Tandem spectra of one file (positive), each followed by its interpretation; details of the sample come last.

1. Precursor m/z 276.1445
strong (>30%): 195.1017 [C11H15O3+ loss of CH7NO3] 213.1123 [C11H17O4+ loss of CH5NO2]
medium (5-30%): 83.0857 [C6H11+ loss of C6H11NO6] 109.1014 [C8H13+ loss of C4H9NO6] 111.0805 [C7H11O+ loss of C5H11NO5] 123.1167 [C9H15+ loss of C3H7NO6] 153.0912 [C9H13O2+ loss of C3H9NO4] 155.0704 [C8H11O3+ loss of C4H11NO3] 169.1225 [C10H17O2+ loss of C2H5NO4] 181.0864 [C10H13O3+ loss of C2H9NO3] 223.0968 [C12H15O4+ loss of 2 H2O + NH3] 231.1216 241.1073 [C12H17O5+ loss of H2O + NH3] 259.1183 [C12H19O6+ loss of NH3]
The ion is C12H22NO6+. Elutes at 258 s.

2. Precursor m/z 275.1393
strong (>30%): 275.1390 [C15H19N2O3+ precursor]
medium (5-30%): 122.0600 [C7H8NO+ loss of C8H11NO2] 204.1386 [C13H18NO+ loss of C2HNO2] 230.1178 [C14H16NO2+ loss of CH3NO] 257.1272
weak (<5%): 137.0601 [C8H9O2+ loss of C7H10N2O] 157.1014 [C12H13+ loss of C3H6N2O3] 159.1169 [C12H15+ loss of C3H4N2O3] 187.1114 [C13H15O+ loss of C2H4N2O2] 188.1071 [C12H14NO+ loss of C3H5NO2] 202.1233 [C13H16NO+ loss of C2H3NO2] 229.1237 232.1330 [C14H18NO2+ loss of HNCO] 247.1437 [C14H19N2O2+ loss of CO]
The ion is C15H19N2O3+. Elutes at 259 s.

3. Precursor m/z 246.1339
strong (>30%): 100.0757 [C5H10NO+ loss of C6H10O4] 115.0390 [C5H7O3+ loss of C6H13NO2] 115.0755 [C6H11O2+ loss of C5H9NO3] 169.0860 [C9H13O3+ loss of C2H7NO2] 182.0812 [C9H12NO3+ loss of C2H8O2] 183.1017 [C10H15O3+ loss of CH5NO2] 214.1075 [C10H16NO4+ loss of CH4O] 229.1071 [C11H17O5+ loss of NH3]
medium (5-30%): 104.0706 [C4H10NO2+ loss of C7H10O3] 110.0602 [C6H8NO+ loss of C5H12O4] 111.0442 [C6H7O2+ loss of C5H13NO3] 136.0757 [C8H10NO+ loss of C3H10O4] 154.0863 [C8H12NO2+ loss of C3H8O3] 211.0965 [C11H15O4+ loss of H2O + NH3]
The ion is C11H20NO5+. Elutes at 259 s.

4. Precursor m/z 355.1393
strong (>30%): 173.0965 [C12H13O+ loss of C5H10O7] 185.0961 [C13H13O+ loss of C4H10O7] 189.0908 [C12H13O2+ loss of C5H10O6] 203.1069 [C13H15O2+ loss of C4H8O6] 217.1219 [C14H17O2+ loss of C3H6O6] 231.1024 [C14H15O3+ loss of C3H8O5] 245.1177 [C15H17O3+ loss of C2H6O5] 263.1267 273.1122 [C16H17O4+ loss of CH6O4] 291.1232 [C16H19O5+ loss of CH2O2 + H2O] 309.1345 [C16H21O6+ loss of CH2O2] 319.1181 [C17H19O6+ loss of 2 H2O] 337.1289 [C17H21O7+ loss of H2O] 355.1379 [C17H23O8+ precursor]
The ion is C17H23O8+. Elutes at 260 s.

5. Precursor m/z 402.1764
strong (>30%): 303.1230 [C17H19O5+ loss of CH9NO4] 321.1333 [C17H21O6+ loss of CH7NO3] 331.1177 [C18H19O6+ loss of H9NO3] 339.1439 [C17H23O7+ loss of CH5NO2] 349.1283 [C18H21O7+ loss of 2 H2O + NH3] 367.1392 [C18H23O8+ loss of H2O + NH3]
medium (5-30%): 226.1440 [C12H20NO3+ loss of C6H8O6] 275.1273 [C16H19O4+ loss of C2H9NO5] 293.1386 [C16H21O5+ loss of C2H7NO4] 307.1180 [C16H19O6+ loss of C2H9NO3] 325.1290 [C16H21O7+ loss of C2H7NO2] 349.1655 367.1013 385.1510
The ion is C18H28NO9+. Elutes at 261 s.

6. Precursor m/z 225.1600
strong (>30%): 98.0965 [C6H12N+ loss of C6H9NO2] 208.1334 [C12H18NO2+ loss of NH3]
medium (5-30%): 100.0758 [C5H10NO+ loss of C7H11NO] 111.0442 [C6H7O2+ loss of C6H14N2] 128.0707 [C6H10NO2+ loss of C6H11N] 180.1384 [C11H18NO+ loss of CH3NO] 225.1604 [C12H21N2O2+ precursor]
weak (<5%): 119.0856 123.0804 124.0757 161.0963 165.0908 179.1067 207.1009
The ion is C12H21N2O2+. Elutes at 264 s.

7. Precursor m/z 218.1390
strong (>30%): 155.1068 [C9H15O2+ loss of CH5NO2]
medium (5-30%): 95.0856 [C7H11+ loss of C3H9NO4] 97.0649 [C6H9O+ loss of C4H11NO3] 113.0962 [C7H13O+ loss of C3H7NO3] 115.0755 [C6H11O2+ loss of C4H9NO2] 143.0704 [C7H11O3+ loss of C3H9NO] 201.1122 [C10H17O4+ loss of NH3]
weak (<5%): 137.0962 151.0753 169.0860 183.1020
The ion is C10H20NO4+. Elutes at 265 s.

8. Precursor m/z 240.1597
strong (>30%): 84.0810 [C5H10N+ loss of C8H12O3] 98.0965 [C6H12N+ loss of C7H10O3] 240.1590 [C13H22NO3+ precursor]
medium (5-30%): 81.0701 [C6H9+ loss of C7H13NO3] 124.0759 [C7H10NO+ loss of C6H12O2] 166.0860 [C9H12NO2+ loss of C4H10O] 180.1007 194.1168 [C11H16NO2+ loss of C2H6O] 204.1388 [C13H18NO+ loss of 2 H2O] 208.0983 208.1311 212.1646 [C12H22NO2+ loss of CO] 222.1126 222.1484 [C13H20NO2+ loss of H2O]
The ion is C13H22NO3+. Elutes at 265 s.

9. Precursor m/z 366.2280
strong (>30%): 366.2285 [C20H32NO5+ precursor]
medium (5-30%): 154.0865 [C8H12NO2+] 172.0970 [C8H14NO3+ loss of C12H18O2] 348.1476 348.2183 [C20H30NO4+ loss of H2O]
weak (<5%): 81.0702 [C6H9+] 124.0760 [C7H10NO+] 222.1498 [C13H20NO2+ loss of C7H12O3] 240.1588 [C13H22NO3+ loss of C7H10O2] 302.1421 320.1520 331.1197 334.1306 349.1306
The ion is C20H32NO5+. Elutes at 265 s.

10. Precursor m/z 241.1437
strong (>30%): 101.0234 [C4H5O3+ loss of C9H16O] 123.1168 [C9H15+ loss of C4H6O4] 223.1331 [C13H19O3+ loss of H2O] 241.1438 [C13H21O4+ precursor]
medium (5-30%): 85.0286 [C4H5O2+ loss of C9H16O2] 107.0856 [C8H11+ loss of C5H10O4] 109.0649 [C7H9O+ loss of C6H12O3] 121.0649 [C8H9O+ loss of C5H12O3] 121.1013 [C9H13+ loss of C4H8O4] 123.0805 135.0806 [C9H11O+ loss of C4H10O3] 165.0911 [C10H13O2+ loss of C3H8O2] 183.1017 [C10H15O3+ loss of C3H6O] 223.1004
C13H21O4+; most likely C13H20O4 as [M+H]+. No structure assigned. Elutes at 267 s.

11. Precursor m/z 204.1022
strong (>30%): 130.0652 [C9H8N+ loss of C3H6O2] 204.1020 [C12H14NO2+ precursor]
medium (5-30%): 75.0444 [C3H7O2+ loss of C9H7N]
weak (<5%): 158.0601 160.0867 162.1025 169.0860 173.0836 187.0983
The ion is C12H14NO2+. Elutes at 267 s.

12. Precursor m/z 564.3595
strong (>30%): 89.0599 [C4H9O2+] 133.0861 [C6H13O3+]
medium (5-30%): 87.0443 [C4H7O2+] 177.1123 [C8H17O4+] 547.3324 [C24H51O13+ loss of NH3]
weak (<5%): 107.0704 117.0909 [C6H13O2+] 131.0705 [C6H11O3+] 175.0969 [C8H15O4+] 221.1386 [C10H21O5+] 239.1494 283.1753 327.2031 503.3117
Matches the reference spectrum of dodecaethylene glycol. Formula C24H50O13, ion [M+NH4]+, structure OCCOCCOCCOCCOCCOCCOCCOCCOCCOCCOCCOCCO. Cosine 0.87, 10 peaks. Elutes at 268 s.

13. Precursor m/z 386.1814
strong (>30%): 259.1334 [C16H19O3+ loss of C2H9NO5] 287.1279 [C17H19O4+ loss of CH9NO4] 305.1383 [C17H21O5+ loss of CH7NO3] 323.1128 [C16H19O7+ loss of C2H9NO] 323.1498 [C17H23O6+ loss of CH5NO2] 333.1335 [C18H21O6+ loss of 2 H2O + NH3] 351.1070 351.1441 [C18H23O7+ loss of H2O + NH3] 369.1550 [C18H25O8+ loss of NH3]
medium (5-30%): 245.1177 [C15H17O3+ loss of C3H11NO5] 291.1229 [C16H19O5+ loss of C2H9NO3] 305.1021 [C16H17O6+ loss of C2H11NO2] 315.1230 [C18H19O5+ loss of H9NO3] 369.1171
The ion is C18H28NO8+. Elutes at 271 s.

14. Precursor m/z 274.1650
strong (>30%): 211.1331 [C12H19O3+ loss of CH5NO2]
medium (5-30%): 83.0857 [C6H11+ loss of C7H13NO5] 111.0805 [C7H11O+ loss of C6H13NO4] 153.0912 [C9H13O2+ loss of C4H11NO3] 169.1225 [C10H17O2+ loss of C3H7NO3]
weak (<5%): 85.0286 107.0856 109.1014 125.0962 127.1119 151.1120 193.1225 [C12H17O2+ loss of CH7NO3] 239.1277 257.1387
The ion is C13H24NO5+. Elutes at 273 s.

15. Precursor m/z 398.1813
strong (>30%): 299.1282 [C18H19O4+ loss of CH9NO4] 317.1388 [C18H21O5+ loss of CH7NO3] 335.1497 [C18H23O6+ loss of CH5NO2] 345.1337 [C19H21O6+ loss of 2 H2O + NH3] 363.1065 363.1445 [C19H23O7+ loss of H2O + NH3] 381.1567 398.1827 [C19H28NO8+ precursor]
medium (5-30%): 255.1381 [C17H19O2+ loss of C2H9NO6] 271.1334 [C17H19O3+ loss of C2H9NO5] 289.1439 [C17H21O4+ loss of C2H7NO4] 303.1231 [C17H19O5+ loss of C2H9NO3] 327.1231 [C19H19O5+ loss of H9NO3] 381.1168
C19H28NO8+; most likely C19H24O8 as [M+NH4]+. No structure assigned. Elutes at 274 s.

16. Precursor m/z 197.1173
strong (>30%): 107.0856 [C8H11+ loss of C3H6O3] 133.1013 [C10H13+ loss of CH2O2 + H2O] 135.1169 [C10H15+ loss of CH2O3] 161.0962 [C11H13O+ loss of 2 H2O] 179.1068 [C11H15O2+ loss of H2O] 197.1173 [C11H17O3+ precursor]
medium (5-30%): 93.0700 [C7H9+ loss of C4H8O3] 105.0700 [C8H9+ loss of C3H8O3] 109.1013 [C8H13+ loss of C3H4O3] 137.0962 [C9H13O+ loss of C2H4O2] 151.1119 [C10H15O+ loss of CH2O2]
weak (<5%): 91.0543 [C7H7+ loss of C4H10O3] 119.0856 [C9H11+ loss of C2H6O3] 121.0648 [C8H9O+ loss of C3H8O2]
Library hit: Loliolide; C11H16O3; [M+H]+; C1(=O)C=C2C(C)(C)CC(O)CC2(C)O1. Elutes at 274 s.

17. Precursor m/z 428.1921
strong (>30%): 142.1231 301.1441 [C18H21O4+ loss of C2H9NO5] 315.1223 [C18H19O5+ loss of C2H11NO4] 329.1389 [C19H21O5+ loss of CH9NO4] 333.1341 [C18H21O6+ loss of C2H9NO3] 347.1125 [C18H19O7+ loss of C2H11NO2] 347.1496 [C19H23O6+ loss of CH7NO3] 357.1338 [C20H21O6+ loss of H9NO3] 365.1194 365.1644 375.1444 [C20H23O7+ loss of 2 H2O + NH3] 393.1168 393.1555 [C20H25O8+ loss of H2O + NH3] 411.1732
The ion is C20H30NO9+. Elutes at 276 s.

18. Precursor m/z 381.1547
strong (>30%): 229.1229 [C15H17O2+ loss of C4H8O6] 253.1527 257.1175 [C16H17O3+ loss of C3H8O5] 299.1283 [C18H19O4+ loss of CH6O4] 317.1391 [C18H21O5+ loss of CH2O2 + H2O] 345.1342 [C19H21O6+ loss of 2 H2O] 363.1449 [C19H23O7+ loss of H2O] 381.1542 [C19H25O8+ precursor]
medium (5-30%): 215.1073 [C14H15O2+ loss of C5H10O6] 271.1331 [C17H19O3+ loss of C2H6O5] 289.1445 [C17H21O4+ loss of C2H4O4] 327.1226 [C19H19O5+ loss of 3 H2O] 335.1497 [C18H23O6+ loss of CH2O2] 349.1367
The ion is C19H25O8+. Elutes at 278 s.

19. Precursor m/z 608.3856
strong (>30%): 89.0598 [C4H9O2+] 133.0860 [C6H13O3+]
medium (5-30%): 87.0442 [C4H7O2+] 177.1123 [C8H17O4+] 591.3593
weak (<5%): 107.0703 117.0912 [C6H13O2+] 130.0867 131.0702 175.0969 221.1385 [C10H21O5+] 283.1755 309.1912 [C14H29O7+] 608.3873 [C26H58NO14+ precursor]
[M+NH4]+ of C26H54O14. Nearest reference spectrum HO-PEG13-OH, O(CCOCCOCCOCCOCCO)CCOCCOCCOCCOCCOCCOCCOCCO; the fit is partial, so an isomer is as likely. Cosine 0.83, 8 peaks. Elutes at 278 s.

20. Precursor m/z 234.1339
strong (>30%): 155.0703 [C8H11O3+ loss of C2H9NO2] 173.0810 [C8H13O4+ loss of C2H7NO] 217.1073 [C10H17O5+ loss of NH3]
medium (5-30%): 111.0441 [C6H7O2+ loss of C4H13NO3] 129.0546 [C6H9O3+ loss of C4H11NO2] 199.0966 [C10H15O4+ loss of H2O + NH3]
weak (<5%): 83.0493 89.0598 [C4H9O2+ loss of C6H11NO3] 101.0598 202.1228
The ion is C10H20NO5+. Elutes at 279 s.

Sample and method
Source given for the study: environmental samples
Instrument: Q Exactive
Setting: dark incubation experiment
Material: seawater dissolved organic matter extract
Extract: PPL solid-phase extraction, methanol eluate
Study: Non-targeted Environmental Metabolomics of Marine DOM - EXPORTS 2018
